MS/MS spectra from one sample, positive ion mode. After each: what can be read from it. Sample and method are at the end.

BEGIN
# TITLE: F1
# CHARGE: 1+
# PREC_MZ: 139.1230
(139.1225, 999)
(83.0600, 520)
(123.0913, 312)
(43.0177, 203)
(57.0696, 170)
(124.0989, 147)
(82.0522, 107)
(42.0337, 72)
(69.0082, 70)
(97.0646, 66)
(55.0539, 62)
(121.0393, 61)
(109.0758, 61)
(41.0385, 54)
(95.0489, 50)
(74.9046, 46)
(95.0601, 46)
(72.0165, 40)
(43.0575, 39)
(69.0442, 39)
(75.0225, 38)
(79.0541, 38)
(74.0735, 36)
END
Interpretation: Ion formula C8H15N2+; adduct and structure open. Confidence 0.99. tR 0.6 min. Energy setting: 35.
Peaks:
41.0385: C3H5+ (C5H10N2 lost)
42.0337: C2H4N+ (C6H11N lost)
55.0539: C4H7+ (C4H8N2 lost)
57.0696: C4H9+ (C4H6N2 lost)
69.0442: C3H5N2+ (C5H10 lost)
79.0541: C6H7+ (C2H8N2 lost)
83.0600: C4H7N2+ (C4H8 lost)
95.0601: C5H7N2+ (C3H8 lost)
109.0758: C6H9N2+ (C2H6 lost)
123.0913: C7H11N2+ (CH4 lost)
139.1225: precursor

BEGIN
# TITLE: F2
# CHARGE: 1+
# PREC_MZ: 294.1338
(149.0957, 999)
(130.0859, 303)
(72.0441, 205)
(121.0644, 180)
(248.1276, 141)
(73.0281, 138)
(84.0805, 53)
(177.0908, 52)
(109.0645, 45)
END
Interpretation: Likely formula C15H19NO5 ([M+H]+, ion C15H20NO5+). Confidence 0.97. tR 0.5 min. Energy setting: 35.
Peaks:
72.0441: C3H6NO+
73.0281: C3H5O2+
84.0805: C5H10N+
109.0645: C7H9O+
121.0644: C8H9O+
130.0859: C6H12NO2+
149.0957: C10H13O+
177.0908: C11H13O2+
248.1276: C14H18NO3+ (CH2O2 lost)

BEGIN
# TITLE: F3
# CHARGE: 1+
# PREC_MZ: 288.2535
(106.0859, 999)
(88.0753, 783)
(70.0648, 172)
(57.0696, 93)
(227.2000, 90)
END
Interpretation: Neutral formula C16H33NO3 ([M+H]+); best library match Lauryl diethanolamide, SMILES CCCCCCCCCCCC(=O)N(CCO)CCO. The spectrum does not place double bonds or branches. tR 0.4 min. Energy setting: 35.
Peaks:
57.0696: C4H9+
70.0648: C4H8N+
88.0753: C4H10NO+
106.0859: C4H12NO2+
227.2000: C14H27O2+ (C2H7NO lost)

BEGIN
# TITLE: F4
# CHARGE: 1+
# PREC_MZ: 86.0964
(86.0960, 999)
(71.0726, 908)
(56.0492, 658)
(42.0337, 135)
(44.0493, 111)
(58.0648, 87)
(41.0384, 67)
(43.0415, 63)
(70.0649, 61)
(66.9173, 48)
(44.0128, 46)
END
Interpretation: Ion formula C5H12N+; adduct and structure open. May be an in-source fragment. Confidence 1.00. tR 0.4 min. Energy setting: 35.
Peaks:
41.0384: C3H5+ (C2H7N lost)
42.0337: C2H4N+ (C3H8 lost)
44.0493: C2H6N+ (C3H6 lost)
56.0492: C3H6N+ (C2H6 lost)
58.0648: C3H8N+ (C2H4 lost)
70.0649: C4H8N+ (CH4 lost)
86.0960: precursor

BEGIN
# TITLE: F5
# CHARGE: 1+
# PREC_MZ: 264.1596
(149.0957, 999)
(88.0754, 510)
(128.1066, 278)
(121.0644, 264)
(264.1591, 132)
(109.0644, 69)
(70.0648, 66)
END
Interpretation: Ion formula C15H22NO3+; adduct and structure open. Confidence 1.00. tR 0.5 min. Energy setting: 35.
Peaks:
70.0648: C4H8N+
88.0754: C4H10NO+
109.0644: C7H9O+
121.0644: C8H9O+
128.1066: C7H14NO+
149.0957: C10H13O+
264.1591: precursor

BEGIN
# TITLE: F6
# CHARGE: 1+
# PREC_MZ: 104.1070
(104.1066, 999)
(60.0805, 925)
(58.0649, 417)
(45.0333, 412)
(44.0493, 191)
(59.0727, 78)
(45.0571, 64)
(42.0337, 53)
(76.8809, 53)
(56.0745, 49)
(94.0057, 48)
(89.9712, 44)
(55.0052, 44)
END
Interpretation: Putatively Choline (C5H14NO, [M]+): C[N+](C)(C)CCO. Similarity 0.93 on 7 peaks. tR 0.4 min. Energy setting: 35.
Peaks:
42.0337: C2H4N+ (C3H10O lost)
44.0493: C2H6N+ (C3H8O lost)
45.0333: C2H5O+ (C3H9N lost)
58.0649: C3H8N+ dimethyliminium
60.0805: C3H10N+ protonated trimethylamine
104.1066: precursor

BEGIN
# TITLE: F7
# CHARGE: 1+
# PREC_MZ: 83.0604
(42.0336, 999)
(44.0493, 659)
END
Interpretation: Best ion formula, uncertain: C4H7N2+. Confidence 0.89. tR 0.5 min. Energy setting: 35.
Peaks:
42.0336: C2H4N+ (C2H3N lost)
44.0493: C2H6N+ (C2HN lost)

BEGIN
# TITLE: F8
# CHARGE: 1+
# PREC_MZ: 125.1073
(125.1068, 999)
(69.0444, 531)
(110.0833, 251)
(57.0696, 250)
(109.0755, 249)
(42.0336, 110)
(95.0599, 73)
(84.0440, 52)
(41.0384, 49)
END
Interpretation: Ion formula C7H13N2+; adduct and structure open. Confidence 1.00. tR 0.2 min. Energy setting: 35.
Peaks:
41.0384: C3H5+ (C4H8N2 lost)
42.0336: C2H4N+ (C5H9N lost)
57.0696: C4H9+ (C3H4N2 lost)
69.0444: C3H5N2+ (C4H8 lost)
95.0599: C5H7N2+ (C2H6 lost)
109.0755: C6H9N2+ (CH4 lost)
125.1068: precursor

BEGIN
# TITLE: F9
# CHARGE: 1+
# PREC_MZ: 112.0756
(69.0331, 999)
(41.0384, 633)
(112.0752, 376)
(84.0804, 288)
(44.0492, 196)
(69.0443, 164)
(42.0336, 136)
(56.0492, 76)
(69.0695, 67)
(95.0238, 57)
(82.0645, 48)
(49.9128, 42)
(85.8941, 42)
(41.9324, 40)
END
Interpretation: Ion formula C6H10NO+; adduct and structure open. Confidence 1.00. tR 0.4 min. Energy setting: 35.
Peaks:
41.0384: C3H5+ (C3H5NO lost)
42.0336: C2H4N+ (C4H6O lost)
44.0492: C2H6N+ (C4H4O lost)
56.0492: C3H6N+ (C3H4O lost)
69.0331: C4H5O+ (C2H5N lost)
69.0695: C5H9+ (HNCO lost)
82.0645: C5H8N+ (CH2O lost)
84.0804: C5H10N+ (CO lost)
112.0752: precursor

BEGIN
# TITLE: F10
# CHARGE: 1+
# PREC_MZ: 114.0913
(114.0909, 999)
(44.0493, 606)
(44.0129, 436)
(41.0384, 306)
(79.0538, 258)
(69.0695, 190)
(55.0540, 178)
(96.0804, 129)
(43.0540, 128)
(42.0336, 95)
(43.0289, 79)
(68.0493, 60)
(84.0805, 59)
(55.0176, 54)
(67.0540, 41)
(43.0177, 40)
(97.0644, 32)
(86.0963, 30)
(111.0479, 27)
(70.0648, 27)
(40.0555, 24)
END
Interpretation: Ion formula C6H12NO+; adduct and structure open. Class: Lactams. Confidence 1.00. tR 0.6 min. Energy setting: 35.
Peaks:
41.0384: C3H5+ (C3H7NO lost)
42.0336: C2H4N+ (C4H8O lost)
43.0177: C2H3O+ (C4H9N lost)
43.0540: C3H7+ (C3H5NO lost)
44.0129: CH2NO+ (C5H10 lost)
44.0493: C2H6N+ (C4H6O lost)
55.0176: C3H3O+ (C3H9N lost)
55.0540: C4H7+ (C2H5NO lost)
67.0540: C5H7+ (CH5NO lost)
68.0493: C4H6N+ (C2H6O lost)
69.0695: C5H9+ (CH3NO lost)
70.0648: C4H8N+ (C2H4O lost)
79.0538: C6H7+ (H2O + NH3 lost)
84.0805: C5H10N+ (CH2O lost)
86.0963: C5H12N+ (CO lost)
96.0804: C6H10N+ (H2O lost)
97.0644: C6H9O+ (NH3 lost)
114.0909: precursor

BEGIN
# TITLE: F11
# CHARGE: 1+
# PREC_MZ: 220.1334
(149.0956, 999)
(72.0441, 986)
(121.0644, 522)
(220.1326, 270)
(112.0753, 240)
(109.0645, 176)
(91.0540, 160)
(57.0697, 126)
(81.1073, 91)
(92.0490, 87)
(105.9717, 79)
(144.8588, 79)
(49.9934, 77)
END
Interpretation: Ion formula C13H18NO2+; adduct and structure open. Confidence 0.98. tR 0.3 min. Energy setting: 35.
Peaks:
57.0697: C4H9+
72.0441: C3H6NO+
91.0540: C7H7+
92.0490: C6H6N+
109.0645: C7H9O+
112.0753: C6H10NO+
121.0644: C8H9O+ (C5H9NO lost)
149.0956: C10H13O+ (C3H5NO lost)
220.1326: precursor

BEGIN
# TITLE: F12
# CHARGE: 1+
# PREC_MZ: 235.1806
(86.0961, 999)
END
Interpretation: Likely formula C14H22N2O ([M+H]+, ion C14H23N2O+). Confidence 0.99. tR 0.6 min. Energy setting: 35.
Peaks:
86.0961: C5H12N+

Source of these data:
Organism or sample type: Homo sapiens
Acquired on: Thermo Orbitrap Fusion Lumos Tribrid
Time: day 28 after CAR T infusion
Material: bone marrow serum
Method: HILIC positive
Treatment: CD19 CAR T cell therapy
Clinical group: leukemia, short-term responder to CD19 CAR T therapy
This injection: sample source: Bone marrow serum
Study: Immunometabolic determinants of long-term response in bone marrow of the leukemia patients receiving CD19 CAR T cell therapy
